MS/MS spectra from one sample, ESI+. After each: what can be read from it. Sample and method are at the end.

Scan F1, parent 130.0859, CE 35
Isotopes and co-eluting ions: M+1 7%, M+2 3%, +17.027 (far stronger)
abundant, above 30% of base peak at m/z 84.081 [C5H10N+]	130.086 [C6H12NO2+ precursor].
ID: Ion C6H12NO2+, likely [M+H]+ of C6H11NO2; structure open. Class: Carboxylic acids and derivatives. Retention 12.5 min.
Candidates for C6H11NO2 [M+H]+, with the chance of each: Pipecolic acid, O=C(O)C1CCCCN1 (0.14); other (0.86)

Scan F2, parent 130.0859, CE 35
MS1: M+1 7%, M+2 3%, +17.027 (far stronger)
abundant, above 30% of base peak at m/z 86.097 [C5H12N+]	90.055 [C3H8NO2+].
less abundant, 10-30% at m/z 84.081 [C5H10N+]	86.061 [C4H8NO+].
low abundance, below 10% at m/z 88.907.
ID: Composition C6H12NO2+; not identified further. Retention 12.5 min.
Candidates for C6H11NO2 [M+H]+, with the chance of each: 2-(prop-1-en-2-ylamino)propanoic acid, C=C(C)NC(C)C(=O)O (0.23); other (0.77)

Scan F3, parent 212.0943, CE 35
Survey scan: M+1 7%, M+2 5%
abundant, above 30% of base peak at m/z 212.094 [C7H18NO4S+ precursor].
low abundance, below 10% at m/z 58.066 [C3H8N+]	72.081 [C4H10N+]	90.092 [C4H12NO+]	123.011 [C3H7O3S+]	168.068 [C5H14NO3S+].
ID: Composition C7H18NO4S+; not identified further. Class: Organic sulfonic acids and derivatives. Retention 12.7 min.

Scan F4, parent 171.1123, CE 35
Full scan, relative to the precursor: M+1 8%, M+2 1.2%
abundant, above 30% of base peak at m/z 171.112 [C8H15N2O2+ precursor].
less abundant, 10-30% at m/z 89.071 [C3H9N2O+]	125.107 [C7H13N2+].
low abundance, below 10% at m/z 72.045 [C3H6NO+]	83.086 [C6H11+]	108.081 [C7H10N+]	114.091 [C6H12NO+]	126.091 [C7H12NO+]	142.086 [C7H12NO2+]	153.102 [C8H13N2O+]	154.086 [C8H12NO2+].
ID: Composition C8H15N2O2+; not identified further. Retention 12.8 min.
Candidates for C8H14N2O2 [M+H]+, with the chance of each: 1,5-diazecane-2,6-dione, O=C1CCCCNC(=O)CCN1 (0.10); other (0.90)

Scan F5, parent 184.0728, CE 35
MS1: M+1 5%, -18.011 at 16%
abundant, above 30% of base peak at m/z 86.097 [C5H12N+]	184.073 [C5H15NO4P+ precursor].
less abundant, 10-30% at m/z 124.999 [C2H6O4P+].
low abundance, below 10% at m/z 57.950	60.081 [C3H10N+ protonated trimethylamine]	70.000	76.056	80.081	162.884.
ID: Best structure, with high confidence: Phosphocholine, C[N+](C)(C)CCOP(=O)([O-])O (C5H15NO4P, [M]+). Retention 12.9 min.
Candidates for C5H14NO4P [M]+, with the chance of each: Phosphocholine, C[N+](C)(C)CCOP(=O)([O-])O (0.94); other (0.06)

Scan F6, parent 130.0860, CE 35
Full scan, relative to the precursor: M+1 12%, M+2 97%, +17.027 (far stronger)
abundant, above 30% of base peak at m/z 86.097 [C5H12N+]	90.055 [C3H8NO2+].
less abundant, 10-30% at m/z 114.055 [C5H8NO2+].
low abundance, below 10% at m/z 105.942.
ID: Composition C6H12NO2+; not identified further. Retention 12.9 min.

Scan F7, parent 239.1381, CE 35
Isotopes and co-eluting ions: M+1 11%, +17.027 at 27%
abundant, above 30% of base peak at m/z 193.133 [C11H17N2O+]	239.139 [C12H19N2O3+ precursor].
less abundant, 10-30% at m/z 165.138 [C10H17N2+]	176.107 [C11H14NO+]	212.128 [C11H18NO3+]	221.128 [C12H17N2O2+].
low abundance, below 10% at m/z 56.050 [C3H6N+]	148.112 [C10H14N+]	164.107 [C10H14NO+]	166.122 [C10H16NO+]	194.117 [C11H16NO2+].
ID: Composition C12H19N2O3+; not identified further. Class: Carboxylic acids and derivatives. Retention 13.0 min.
Candidates for C12H18N2O3 [M+H]+, with the chance of each: O=C(O)C1C2CNCC(C2)C2CCCC(=O)N21 (0.04); 2-amino-6-(2-formyl-5-methylpyrrol-1-yl)hexanoic acid, Cc1ccc(C=O)n1CCCCC(N)C(=O)O (in silico) (0.04); O=C(O)C1CC2(CN1)CC1(CCCC1)NC2=O (0.03); other (0.89)

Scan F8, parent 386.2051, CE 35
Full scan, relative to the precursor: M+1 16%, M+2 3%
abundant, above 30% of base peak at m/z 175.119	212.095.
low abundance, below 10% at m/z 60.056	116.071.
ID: No annotation. Retention 13.1 min.

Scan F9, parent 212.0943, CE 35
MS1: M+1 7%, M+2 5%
abundant, above 30% of base peak at m/z 212.094 [C7H18NO4S+ precursor].
low abundance, below 10% at m/z 58.066 [C3H8N+]	72.081 [C4H10N+]	90.092 [C4H12NO+]	123.011 [C3H7O3S+]	168.068 [C5H14NO3S+].
ID: Composition C7H18NO4S+; not identified further. Class: Organic sulfonic acids and derivatives. Retention 13.2 min.
Candidates for C7H17NO4S [M+H]+, with the chance of each: C[N+](C)(CCO)CCCS(=O)(=O)[O-] (0.30); other (0.70)

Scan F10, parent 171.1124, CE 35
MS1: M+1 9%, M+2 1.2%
abundant, above 30% of base peak at m/z 125.107 [C7H13N2+]	171.112 [C8H15N2O2+ precursor].
less abundant, 10-30% at m/z 89.071 [C3H9N2O+].
low abundance, below 10% at m/z 72.045 [C3H6NO+]	83.086 [C6H11+]	108.081 [C7H10N+]	114.091 [C6H12NO+]	126.091 [C7H12NO+]	142.086 [C7H12NO2+]	153.102 [C8H13N2O+]	154.086 [C8H12NO2+].
ID: Composition C8H15N2O2+; not identified further. Retention 13.2 min.
Candidates for C8H14N2O2 [M+H]+, with the chance of each: 1,5-diazecane-2,6-dione, O=C1CCCCNC(=O)CCN1 (0.10); other (0.90)

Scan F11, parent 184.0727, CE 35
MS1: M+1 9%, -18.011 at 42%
abundant, above 30% of base peak at m/z 86.097 [C5H12N+]	125.000 [C2H6O4P+]	184.073 [C5H15NO4P+ precursor].
low abundance, below 10% at m/z 60.082 [C3H10N+]	62.090	142.948.
ID: Composition C5H15NO4P+; not identified further. Retention 13.4 min.

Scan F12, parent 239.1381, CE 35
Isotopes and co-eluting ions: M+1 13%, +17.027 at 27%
abundant, above 30% of base peak at m/z 193.133 [C11H17N2O+].
less abundant, 10-30% at m/z 165.138 [C10H17N2+]	176.107 [C11H14NO+]	212.128 [C11H18NO3+]	221.128 [C12H17N2O2+]	239.138 [C12H19N2O3+ precursor].
low abundance, below 10% at m/z 148.113 [C10H14N+]	164.107 [C10H14NO+]	166.123 [C10H16NO+]	194.118 [C11H16NO2+].
ID: Composition C12H19N2O3+; not identified further. Class: Carboxylic acids and derivatives. Retention 13.4 min.
Candidates for C12H18N2O3 [M+H]+, with the chance of each: O=C(O)C1C2CNCC(C2)C2CCCC(=O)N21 (0.04); 2-amino-6-(2-formyl-5-methylpyrrol-1-yl)hexanoic acid, Cc1ccc(C=O)n1CCCCC(N)C(=O)O (in silico) (0.04); O=C(O)C1CC2(CN1)CC1(CCCC1)NC2=O (0.03); other (0.89)

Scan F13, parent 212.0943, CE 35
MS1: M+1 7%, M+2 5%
abundant, above 30% of base peak at m/z 212.094 [C7H18NO4S+ precursor].
low abundance, below 10% at m/z 58.066 [C3H8N+]	72.081 [C4H10N+]	90.092 [C4H12NO+]	123.011 [C3H7O3S+]	168.069 [C5H14NO3S+].
ID: Composition C7H18NO4S+; not identified further. Class: Organic sulfonic acids and derivatives. Retention 13.6 min.
Candidates for C7H17NO4S [M+H]+, with the chance of each: C[N+](C)(CCO)CCCS(=O)(=O)[O-] (0.30); other (0.70)

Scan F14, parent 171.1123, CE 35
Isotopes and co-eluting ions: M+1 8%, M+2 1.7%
abundant, above 30% of base peak at m/z 125.107 [C7H13N2+]	171.112 [C8H15N2O2+ precursor].
less abundant, 10-30% at m/z 89.071 [C3H9N2O+].
low abundance, below 10% at m/z 72.045 [C3H6NO+]	83.086 [C6H11+]	108.080 [C7H10N+]	114.091 [C6H12NO+]	126.091 [C7H12NO+]	142.086 [C7H12NO2+]	153.102 [C8H13N2O+]	154.086 [C8H12NO2+].
ID: Composition C8H15N2O2+; not identified further. Retention 13.6 min.
Candidates for C8H14N2O2 [M+H]+, with the chance of each: 1,5-diazecane-2,6-dione, O=C1CCCCNC(=O)CCN1 (0.10); other (0.90)

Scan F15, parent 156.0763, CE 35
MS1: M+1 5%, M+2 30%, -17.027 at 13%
abundant, above 30% of base peak at m/z 110.071 [C5H8N3+ histidine immonium].
less abundant, 10-30% at m/z 156.076 [C6H10N3O2+ precursor].
low abundance, below 10% at m/z 83.061 [C4H7N2+]	95.061 [C5H7N2+].
ID: Best structure, with high confidence: histidine, NC(Cc1c[nH]cn1)C(=O)O (C6H9N3O2, [M+H]+). Class: Carboxylic acids and derivatives. Retention 13.7 min.
Candidates for C6H9N3O2 [M+H]+, with the chance of each: histidine, NC(Cc1c[nH]cn1)C(=O)O (0.95); other (0.05)

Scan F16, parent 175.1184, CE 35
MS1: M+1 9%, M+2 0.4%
abundant, above 30% of base peak at m/z 60.056	70.066 [C4H8N+]	116.071 [C5H10NO2+]	175.119 [C6H15N4O2+ precursor].
less abundant, 10-30% at m/z 88.022	130.032	130.097 [C5H12N3O+]	158.092 [C6H12N3O2+].
low abundance, below 10% at m/z 72.081 [C4H10N+]	112.087 [C5H10N3+]	157.108 [C6H13N4O+].
ID: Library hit: Arginine; C6H14N4O2; [M+H]+; N=C(N)NCCCC(N)C(=O)O. (Organic acids and derivatives > Carboxylic acids and derivatives). Retention 13.8 min.

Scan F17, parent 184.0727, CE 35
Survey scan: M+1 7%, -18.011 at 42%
abundant, above 30% of base peak at m/z 86.097 [C5H12N+]	184.073 [C5H15NO4P+ precursor].
less abundant, 10-30% at m/z 125.000 [C2H6O4P+].
low abundance, below 10% at m/z 71.941	85.075	94.867	99.941	142.862	166.970.
ID: Composition C5H15NO4P+; not identified further. Class: Organic phosphoric acids and derivatives. Retention 13.9 min.

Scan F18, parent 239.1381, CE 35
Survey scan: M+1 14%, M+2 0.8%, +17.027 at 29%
abundant, above 30% of base peak at m/z 193.133 [C11H17N2O+]	239.138 [C12H19N2O3+ precursor].
less abundant, 10-30% at m/z 165.139 [C10H17N2+]	176.106 [C11H14NO+]	212.128 [C11H18NO3+]	221.128 [C12H17N2O2+].
low abundance, below 10% at m/z 56.050 [C3H6N+]	148.112 [C10H14N+]	164.107 [C10H14NO+]	166.122 [C10H16NO+]	194.117 [C11H16NO2+].
ID: Composition C12H19N2O3+; not identified further. Class: Carboxylic acids and derivatives. Retention 13.9 min.
Candidates for C12H18N2O3 [M+H]+, with the chance of each: O=C(O)C1C2CNCC(C2)C2CCCC(=O)N21 (0.04); 2-amino-6-(2-formyl-5-methylpyrrol-1-yl)hexanoic acid, Cc1ccc(C=O)n1CCCCC(N)C(=O)O (in silico) (0.04); O=C(O)C1CC2(CN1)CC1(CCCC1)NC2=O (0.03); other (0.89)

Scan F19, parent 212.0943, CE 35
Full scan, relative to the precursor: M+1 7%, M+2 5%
abundant, above 30% of base peak at m/z 212.095 [C7H18NO4S+ precursor].
low abundance, below 10% at m/z 58.066 [C3H8N+]	72.081 [C4H10N+]	90.092 [C4H12NO+]	123.011 [C3H7O3S+]	168.069 [C5H14NO3S+].
ID: Composition C7H18NO4S+; not identified further. Class: Organic sulfonic acids and derivatives. Retention 14.0 min.

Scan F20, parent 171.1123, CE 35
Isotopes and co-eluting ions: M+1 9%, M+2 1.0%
abundant, above 30% of base peak at m/z 171.112 [C8H15N2O2+ precursor].
less abundant, 10-30% at m/z 89.071 [C3H9N2O+]	125.107 [C7H13N2+].
low abundance, below 10% at m/z 72.045 [C3H6NO+]	83.086 [C6H11+]	108.081 [C7H10N+]	114.091 [C6H12NO+]	126.091 [C7H12NO+]	142.086 [C7H12NO2+]	153.102 [C8H13N2O+]	154.086 [C8H12NO2+].
ID: Composition C8H15N2O2+; not identified further. Retention 14.0 min.
Candidates for C8H14N2O2 [M+H]+, with the chance of each: 1,5-diazecane-2,6-dione, O=C1CCCCNC(=O)CCN1 (0.10); other (0.90)

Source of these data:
Species: Mus musculus
Mass spectrometer: Thermo Q Exactive Orbitrap
This injection: material: fetal brain; treatment: 13C-glucose infusion of dam for 3 hours; time: embryonic day 18; genotype: wild type dam; health: normal pregnancy (euglycemic); chromatography: HILIC; SeQuant ZIC-HILIC (150 x 2.1mm,5um)
Dataset: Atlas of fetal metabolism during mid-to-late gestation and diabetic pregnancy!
